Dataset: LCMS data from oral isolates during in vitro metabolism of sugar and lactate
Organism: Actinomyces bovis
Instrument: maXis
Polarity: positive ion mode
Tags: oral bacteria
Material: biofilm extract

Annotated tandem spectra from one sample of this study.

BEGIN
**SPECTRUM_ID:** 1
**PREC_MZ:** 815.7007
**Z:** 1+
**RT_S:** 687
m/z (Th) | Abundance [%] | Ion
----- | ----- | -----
184.072 | 100 | C5H15NO4P+
813.679 | 23 | 
175.955 | 14 | 
703.391 | 14 | 
305.914 | 12 | 
135.004 | 11 | 
185.075 | 11 | 
107.964 | 10 | 
593.987 | 10 | 
731.848 | 10 | 
768.756 | 10 | 
722.809 | 10 | 
662.895 | 9 | 
194.931 | 9 | 
END
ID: sphingomyelin; SM 42:1;O2; C47H95N2O6P; [M+H]+.

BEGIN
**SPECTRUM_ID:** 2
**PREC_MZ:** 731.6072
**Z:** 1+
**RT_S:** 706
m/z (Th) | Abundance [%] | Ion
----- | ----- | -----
184.073 | 100 | C5H15NO4P+
731.605 | 60 | C41H84N2O6P+ precursor
589.550 | 31 | 
590.566 | 19 | C35H77NO3P+
125.002 | 18 | 
471.827 | 16 | 
341.316 | 15 | 
461.911 | 14 | 
242.990 | 14 | 
729.460 | 13 | 
174.002 | 12 | 
593.556 | 12 | 
186.084 | 12 | 
550.865 | 12 | 
END
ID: Level 3: SM 36:1;O2 | C41H83N2O6P | [M+H]+.

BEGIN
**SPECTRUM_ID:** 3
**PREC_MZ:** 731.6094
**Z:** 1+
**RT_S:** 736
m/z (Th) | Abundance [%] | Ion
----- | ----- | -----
184.073 | 100 | 
731.606 | 35 | C41H84N2O6P+ precursor
589.558 | 35 | 
591.567 | 20 | 
590.564 | 15 | 
135.002 | 10 | 
592.573 | 8 | 
309.302 | 8 | 
496.354 | 7 | 
684.507 | 7 | 
179.180 | 7 | C13H23+
596.765 | 7 | 
262.956 | 7 | 
330.961 | 7 | 
END
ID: Fragments are those of a sphingomyelin. Mass fits SM 36:1;O2, C41H83N2O6P, as [M+H]+. Only the total of carbons and double bonds is known.

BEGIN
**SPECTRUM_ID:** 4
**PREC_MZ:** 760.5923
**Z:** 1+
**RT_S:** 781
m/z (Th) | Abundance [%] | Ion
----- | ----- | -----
184.072 | 100 | C5H15NO4P+
185.075 | 17 | 
226.954 | 14 | 
375.298 | 11 | 
326.275 | 11 | 
756.552 | 11 | 
174.959 | 11 | 
517.227 | 10 | 
757.595 | 10 | 
292.909 | 9 | 
277.941 | 9 | 
615.551 | 9 | 
262.250 | 8 | C18H32N+
472.904 | 8 | 
END
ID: Level 3: PC 34:1 | C42H82NO8P | [M+H]+. Only the total of carbons and double bonds is known.

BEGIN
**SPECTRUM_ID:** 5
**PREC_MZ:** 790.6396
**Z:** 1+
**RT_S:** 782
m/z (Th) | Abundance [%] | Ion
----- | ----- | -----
184.073 | 100 | 
788.613 | 25 | 
185.076 | 23 | 
266.012 | 11 | 
446.885 | 11 | 
166.064 | 10 | 
247.024 | 9 | 
354.254 | 9 | 
226.953 | 9 | 
198.974 | 8 | 
259.239 | 8 | C19H31+
270.978 | 8 | 
516.918 | 8 | 
185.883 | 8 | 
END
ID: [M+H]+ of PC 36:0, C44H88NO8P (rule-based lipid annotation).

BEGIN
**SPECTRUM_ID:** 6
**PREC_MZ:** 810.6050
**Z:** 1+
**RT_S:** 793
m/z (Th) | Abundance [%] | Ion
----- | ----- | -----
184.072 | 100 | C5H15NO4P+
810.595 | 27 | C46H85NO8P+ precursor
226.956 | 17 | 
123.124 | 14 | 
200.962 | 12 | 
627.522 | 11 | 
184.883 | 11 | 
606.558 | 10 | 
808.624 | 10 | 
185.077 | 10 | 
158.966 | 10 | 
259.922 | 9 | 
469.004 | 9 | 
808.580 | 9 | 
END
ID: PC 38:4, C46H84NO8P, [M+H]+; phosphatidylcholine by its class-specific fragments.

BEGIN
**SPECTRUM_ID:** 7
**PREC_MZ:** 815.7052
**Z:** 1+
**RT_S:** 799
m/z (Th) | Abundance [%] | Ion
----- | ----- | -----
184.073 | 100 | 
813.681 | 45 | 
150.128 | 16 | C10H16N+
813.610 | 16 | 
185.080 | 15 | 
125.000 | 13 | 
812.598 | 12 | 
812.645 | 11 | 
509.836 | 10 | 
377.278 | 10 | 
226.951 | 10 | 
265.963 | 10 | 
362.928 | 10 | 
135.012 | 10 | 
END
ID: Lipid: SM 42:1;O2 (C47H95N2O6P, [M+H]+). Sum composition; the individual chains are not resolved.

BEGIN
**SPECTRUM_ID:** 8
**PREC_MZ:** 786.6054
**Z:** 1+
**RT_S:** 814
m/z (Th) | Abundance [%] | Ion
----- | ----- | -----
184.073 | 100 | 
226.949 | 18 | 
243.943 | 14 | 
784.573 | 13 | 
310.919 | 13 | 
309.987 | 11 | 
655.823 | 9 | 
158.968 | 9 | CH4O7P+
526.863 | 9 | 
393.029 | 8 | 
783.856 | 8 | 
150.127 | 8 | C10H16N+
251.186 | 8 | C12H27O5+
359.223 | 8 | C22H31O4+
END
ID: Lipid: PC 36:2 (C44H84NO8P, [M+H]+). Sum composition; the individual chains are not resolved.
